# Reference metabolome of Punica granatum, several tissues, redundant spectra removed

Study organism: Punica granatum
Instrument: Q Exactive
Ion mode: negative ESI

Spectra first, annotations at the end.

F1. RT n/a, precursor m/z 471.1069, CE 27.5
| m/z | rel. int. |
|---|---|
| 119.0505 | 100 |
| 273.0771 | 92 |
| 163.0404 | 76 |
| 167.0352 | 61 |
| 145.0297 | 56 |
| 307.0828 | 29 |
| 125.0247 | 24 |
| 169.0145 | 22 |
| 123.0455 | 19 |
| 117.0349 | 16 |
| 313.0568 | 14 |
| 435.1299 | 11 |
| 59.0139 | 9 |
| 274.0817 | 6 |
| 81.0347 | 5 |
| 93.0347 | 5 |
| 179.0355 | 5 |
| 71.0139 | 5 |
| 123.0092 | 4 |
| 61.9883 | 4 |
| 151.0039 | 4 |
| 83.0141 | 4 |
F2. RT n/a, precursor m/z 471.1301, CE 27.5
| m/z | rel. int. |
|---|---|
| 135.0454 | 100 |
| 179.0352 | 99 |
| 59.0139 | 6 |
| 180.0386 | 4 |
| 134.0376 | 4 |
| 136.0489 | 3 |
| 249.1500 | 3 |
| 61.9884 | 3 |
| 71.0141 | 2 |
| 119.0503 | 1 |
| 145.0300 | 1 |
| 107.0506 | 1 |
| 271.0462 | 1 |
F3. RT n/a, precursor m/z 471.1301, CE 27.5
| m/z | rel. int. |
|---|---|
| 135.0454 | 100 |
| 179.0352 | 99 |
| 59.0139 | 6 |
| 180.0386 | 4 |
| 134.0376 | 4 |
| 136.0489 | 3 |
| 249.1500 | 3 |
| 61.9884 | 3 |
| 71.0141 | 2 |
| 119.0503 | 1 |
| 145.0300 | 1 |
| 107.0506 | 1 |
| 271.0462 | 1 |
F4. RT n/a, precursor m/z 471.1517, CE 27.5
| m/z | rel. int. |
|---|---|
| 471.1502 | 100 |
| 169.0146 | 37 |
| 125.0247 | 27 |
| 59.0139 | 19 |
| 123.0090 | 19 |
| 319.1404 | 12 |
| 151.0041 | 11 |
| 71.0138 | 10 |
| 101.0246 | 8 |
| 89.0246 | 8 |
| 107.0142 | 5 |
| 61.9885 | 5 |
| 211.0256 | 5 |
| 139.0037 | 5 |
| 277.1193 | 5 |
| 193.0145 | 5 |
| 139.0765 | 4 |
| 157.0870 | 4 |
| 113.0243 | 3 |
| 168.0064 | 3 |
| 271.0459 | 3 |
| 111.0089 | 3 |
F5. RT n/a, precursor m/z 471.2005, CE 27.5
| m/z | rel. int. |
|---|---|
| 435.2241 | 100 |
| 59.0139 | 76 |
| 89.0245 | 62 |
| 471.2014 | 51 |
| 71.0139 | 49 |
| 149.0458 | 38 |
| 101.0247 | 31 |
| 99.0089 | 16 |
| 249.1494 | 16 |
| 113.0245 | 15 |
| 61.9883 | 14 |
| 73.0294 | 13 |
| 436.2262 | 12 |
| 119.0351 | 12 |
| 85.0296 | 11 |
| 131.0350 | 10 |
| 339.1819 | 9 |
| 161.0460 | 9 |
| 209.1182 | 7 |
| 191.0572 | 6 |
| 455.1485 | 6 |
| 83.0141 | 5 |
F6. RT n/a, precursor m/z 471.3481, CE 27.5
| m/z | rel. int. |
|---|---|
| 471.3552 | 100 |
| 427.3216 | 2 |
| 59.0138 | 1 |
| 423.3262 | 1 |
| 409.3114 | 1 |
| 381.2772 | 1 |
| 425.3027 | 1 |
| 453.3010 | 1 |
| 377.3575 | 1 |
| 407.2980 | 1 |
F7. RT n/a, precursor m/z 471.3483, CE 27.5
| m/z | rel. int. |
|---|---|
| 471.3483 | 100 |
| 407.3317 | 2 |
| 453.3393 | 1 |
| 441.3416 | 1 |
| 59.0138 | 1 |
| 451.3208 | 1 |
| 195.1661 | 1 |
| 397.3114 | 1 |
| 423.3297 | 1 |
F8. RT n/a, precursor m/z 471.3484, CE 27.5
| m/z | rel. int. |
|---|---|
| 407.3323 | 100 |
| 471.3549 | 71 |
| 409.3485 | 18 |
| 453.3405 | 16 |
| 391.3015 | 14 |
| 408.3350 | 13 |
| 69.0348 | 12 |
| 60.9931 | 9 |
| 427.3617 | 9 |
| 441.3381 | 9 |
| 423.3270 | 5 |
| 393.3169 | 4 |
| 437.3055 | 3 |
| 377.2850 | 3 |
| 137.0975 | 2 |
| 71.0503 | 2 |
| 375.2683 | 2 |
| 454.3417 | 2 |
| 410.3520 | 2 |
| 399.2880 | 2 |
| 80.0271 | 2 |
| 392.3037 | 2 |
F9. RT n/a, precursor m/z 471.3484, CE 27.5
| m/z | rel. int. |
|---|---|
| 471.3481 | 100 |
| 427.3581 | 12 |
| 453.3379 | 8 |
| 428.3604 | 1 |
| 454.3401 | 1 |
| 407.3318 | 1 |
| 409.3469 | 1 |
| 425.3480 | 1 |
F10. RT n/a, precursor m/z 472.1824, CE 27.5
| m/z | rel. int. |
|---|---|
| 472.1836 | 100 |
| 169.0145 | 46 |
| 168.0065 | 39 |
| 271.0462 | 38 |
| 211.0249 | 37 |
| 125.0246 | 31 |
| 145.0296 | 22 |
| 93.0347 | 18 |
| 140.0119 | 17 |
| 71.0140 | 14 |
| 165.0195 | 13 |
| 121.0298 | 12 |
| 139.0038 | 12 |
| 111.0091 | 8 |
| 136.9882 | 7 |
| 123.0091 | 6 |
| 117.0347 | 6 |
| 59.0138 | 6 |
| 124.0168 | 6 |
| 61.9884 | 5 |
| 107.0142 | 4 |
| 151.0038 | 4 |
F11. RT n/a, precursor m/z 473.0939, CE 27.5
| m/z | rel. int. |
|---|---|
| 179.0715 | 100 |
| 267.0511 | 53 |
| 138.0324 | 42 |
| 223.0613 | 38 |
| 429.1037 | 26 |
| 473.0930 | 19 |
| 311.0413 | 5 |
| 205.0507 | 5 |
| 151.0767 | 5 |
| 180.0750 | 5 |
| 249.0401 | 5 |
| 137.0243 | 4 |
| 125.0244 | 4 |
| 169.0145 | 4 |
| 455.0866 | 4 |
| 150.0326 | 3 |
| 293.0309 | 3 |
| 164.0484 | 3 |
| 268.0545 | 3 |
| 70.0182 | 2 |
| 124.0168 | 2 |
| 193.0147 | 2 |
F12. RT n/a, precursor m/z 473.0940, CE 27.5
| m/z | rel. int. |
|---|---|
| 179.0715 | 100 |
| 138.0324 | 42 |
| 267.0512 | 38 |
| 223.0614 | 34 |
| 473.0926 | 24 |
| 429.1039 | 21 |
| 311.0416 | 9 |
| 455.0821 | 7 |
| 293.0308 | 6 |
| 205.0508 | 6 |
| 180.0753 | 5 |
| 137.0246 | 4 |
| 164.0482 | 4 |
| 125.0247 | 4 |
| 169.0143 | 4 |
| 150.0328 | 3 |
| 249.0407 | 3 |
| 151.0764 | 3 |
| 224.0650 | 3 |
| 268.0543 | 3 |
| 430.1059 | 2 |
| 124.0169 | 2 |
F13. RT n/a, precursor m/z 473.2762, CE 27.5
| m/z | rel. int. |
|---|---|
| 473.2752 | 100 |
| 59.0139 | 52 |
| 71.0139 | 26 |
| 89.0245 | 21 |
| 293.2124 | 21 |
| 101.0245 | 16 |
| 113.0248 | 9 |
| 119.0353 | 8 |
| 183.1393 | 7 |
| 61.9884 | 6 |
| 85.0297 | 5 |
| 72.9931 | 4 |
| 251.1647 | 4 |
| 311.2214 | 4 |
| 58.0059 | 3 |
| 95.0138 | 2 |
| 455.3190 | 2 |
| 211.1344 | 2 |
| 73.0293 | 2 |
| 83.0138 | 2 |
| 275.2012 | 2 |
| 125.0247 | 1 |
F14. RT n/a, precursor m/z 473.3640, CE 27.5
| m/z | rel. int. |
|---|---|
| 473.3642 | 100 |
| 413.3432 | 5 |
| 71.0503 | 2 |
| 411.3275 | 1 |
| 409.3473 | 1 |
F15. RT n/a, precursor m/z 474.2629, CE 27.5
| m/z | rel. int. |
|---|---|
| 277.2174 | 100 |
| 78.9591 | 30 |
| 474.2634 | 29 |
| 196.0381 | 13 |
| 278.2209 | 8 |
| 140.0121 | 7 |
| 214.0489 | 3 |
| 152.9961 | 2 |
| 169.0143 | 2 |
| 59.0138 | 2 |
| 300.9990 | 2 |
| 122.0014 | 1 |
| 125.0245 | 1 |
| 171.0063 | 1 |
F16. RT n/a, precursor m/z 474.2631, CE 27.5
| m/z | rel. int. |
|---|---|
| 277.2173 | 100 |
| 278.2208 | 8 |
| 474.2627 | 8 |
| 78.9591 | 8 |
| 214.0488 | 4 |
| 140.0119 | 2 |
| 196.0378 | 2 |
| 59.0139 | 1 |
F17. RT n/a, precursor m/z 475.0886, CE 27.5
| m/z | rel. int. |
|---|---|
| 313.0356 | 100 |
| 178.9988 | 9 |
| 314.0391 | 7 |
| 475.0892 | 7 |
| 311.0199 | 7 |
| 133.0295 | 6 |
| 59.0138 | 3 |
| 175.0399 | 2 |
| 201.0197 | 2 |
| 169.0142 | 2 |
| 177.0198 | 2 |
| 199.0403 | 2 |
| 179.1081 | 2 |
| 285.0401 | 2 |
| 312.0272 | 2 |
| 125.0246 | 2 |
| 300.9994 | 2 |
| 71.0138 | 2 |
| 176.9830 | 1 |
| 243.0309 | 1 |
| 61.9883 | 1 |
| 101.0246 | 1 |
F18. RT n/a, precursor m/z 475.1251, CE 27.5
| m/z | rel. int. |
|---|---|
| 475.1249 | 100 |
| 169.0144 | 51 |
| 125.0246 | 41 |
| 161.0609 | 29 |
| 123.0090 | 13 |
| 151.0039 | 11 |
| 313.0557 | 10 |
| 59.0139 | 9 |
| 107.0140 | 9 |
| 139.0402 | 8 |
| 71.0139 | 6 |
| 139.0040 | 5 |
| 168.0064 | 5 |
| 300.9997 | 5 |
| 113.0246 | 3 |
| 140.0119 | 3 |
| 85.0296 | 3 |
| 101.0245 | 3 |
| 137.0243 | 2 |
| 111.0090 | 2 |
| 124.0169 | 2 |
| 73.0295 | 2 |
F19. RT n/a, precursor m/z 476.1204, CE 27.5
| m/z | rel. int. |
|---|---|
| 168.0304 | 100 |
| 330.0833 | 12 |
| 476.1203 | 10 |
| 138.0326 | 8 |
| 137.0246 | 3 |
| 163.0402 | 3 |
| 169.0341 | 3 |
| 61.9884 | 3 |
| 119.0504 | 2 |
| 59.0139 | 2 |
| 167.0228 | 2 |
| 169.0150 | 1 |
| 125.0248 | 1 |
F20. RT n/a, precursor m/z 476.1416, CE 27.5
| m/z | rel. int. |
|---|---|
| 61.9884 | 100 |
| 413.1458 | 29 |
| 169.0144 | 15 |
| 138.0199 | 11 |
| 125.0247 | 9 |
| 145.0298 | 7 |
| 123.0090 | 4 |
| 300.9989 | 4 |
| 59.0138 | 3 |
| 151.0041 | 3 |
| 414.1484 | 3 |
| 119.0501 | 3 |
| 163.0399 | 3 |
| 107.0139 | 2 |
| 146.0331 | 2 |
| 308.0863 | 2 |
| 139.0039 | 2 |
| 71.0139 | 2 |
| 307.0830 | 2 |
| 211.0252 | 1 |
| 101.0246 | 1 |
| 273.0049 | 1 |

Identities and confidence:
F1 (471.1069): [M+Cl]- of C21H24O10: Phloridzin, O=C(CCc1ccc(O)cc1)c1c(O)cc(O)cc1OC1OC(CO)C(O)C(O)C1O, or an isomer much like it.
Chance of each structure for C21H24O10 [M+Cl]-: Phloridzin, O=C(CCc1ccc(O)cc1)c1c(O)cc(O)cc1OC1OC(CO)C(O)C(O)C1O (0.24); Trilobatin, O=C(CCc1ccc(O)cc1)c1c(O)cc(OC2OC(CO)C(O)C(O)C2O)cc1O (0.03); O=C(CCc1ccc(O)cc1)c1c(O)cc(O)cc1OC1OC(O)C(O)C(CO)C1O (0.03); not listed (0.70)
F2 (471.1301): Likely formula C24H24O10 ([M-H]-, ion C24H23O10-).
F3 (471.1301): Likely formula C24H24O10 ([M-H]-, ion C24H23O10-).
F4 (471.1517): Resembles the [M-H]- spectrum of Eucalmaidin B (CC(C)(O)C1CC=C(C(=O)OCC2OC(Oc3c(O)cc(C(=O)O)cc3O)C(O)C(O)C2O)CC1, m/z 497.1664); the precursor differs by -C2H2. 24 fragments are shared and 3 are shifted. Ion C21H27O12-, neutral C21H28O12. The link is tentative.
F5 (471.2005): Ion formula C20H36ClO10-; adduct and structure open.
F6 (471.3481): Not annotated.
F7 (471.3483): Ion formula C30H47O4-; adduct and structure open. Likely class: Prenol lipids.
F8 (471.3484): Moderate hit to Hederagenin, CC1(C)CCC2(C(=O)O)CCC3(C)C(=CCC4C5(C)CCC(O)C(C)(CO)C5CCC43C)C2C1; C30H48O4 as [M-H]-. The formula is firmer than the structure. Compound class: Prenol lipids.
F9 (471.3484): Ion formula C30H47O4-; adduct and structure open.
F10 (472.1824): Ion formula probably C21H30NO11-.
F11 (473.0939): Formula only (level 4): C19H22O14, [M-H]-.
F12 (473.0940): Level 4: C19H22O14 | [M-H]-.
F13 (473.2762): Ion formula C24H41O9-; adduct and structure open. Likely class: Fatty Acyls.
F14 (473.3640): Ion formula C30H49O4-; adduct and structure open. Likely class: Prenol lipids.
F15 (474.2629): Fragments are those of a lysophosphatidylethanolamine. Mass fits LPE 18:3, C23H42NO7P, as [M-H]-.
F16 (474.2631): Level 3: LPE 18:3 | C23H42NO7P | [M-H]-.
F17 (475.0886): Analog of 4-(3,4-Dihydroxyphenyl)-5-(beta-D-glucopyranosyloxy)-7-hydroxy-2H-1-benzopyran-2-one (O=c1cc(-c2ccc(O)c(O)c2)c2c(OC3OC(CO)C(O)C(O)C3O)cc(O)cc2o1); mass difference +27.9949, +CO. 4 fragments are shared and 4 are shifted. Ion C22H19O12-, neutral C22H20O12. Treat the relationship as a lead only.
F18 (475.1251): Fragments: 169.0144 C7H5O5-, 161.0609 C10H9O2-, 125.0246 C6H5O3-, 59.0139 C2H3O2-. Likely formula C23H24O11 ([M-H]-, ion C23H23O11-).
Chance of each structure for C23H24O11 [M-H]-: O=C(OCC1OC(OC2CCC(=O)c3ccccc32)C(O)C(O)C1O)c1cc(O)c(O)c(O)c1 (0.11); not listed (0.89)
F19 (476.1204): Level 4: C22H23NO11 | [M-H]-.
F20 (476.1416): The ion is best explained as C19H26NO13-.
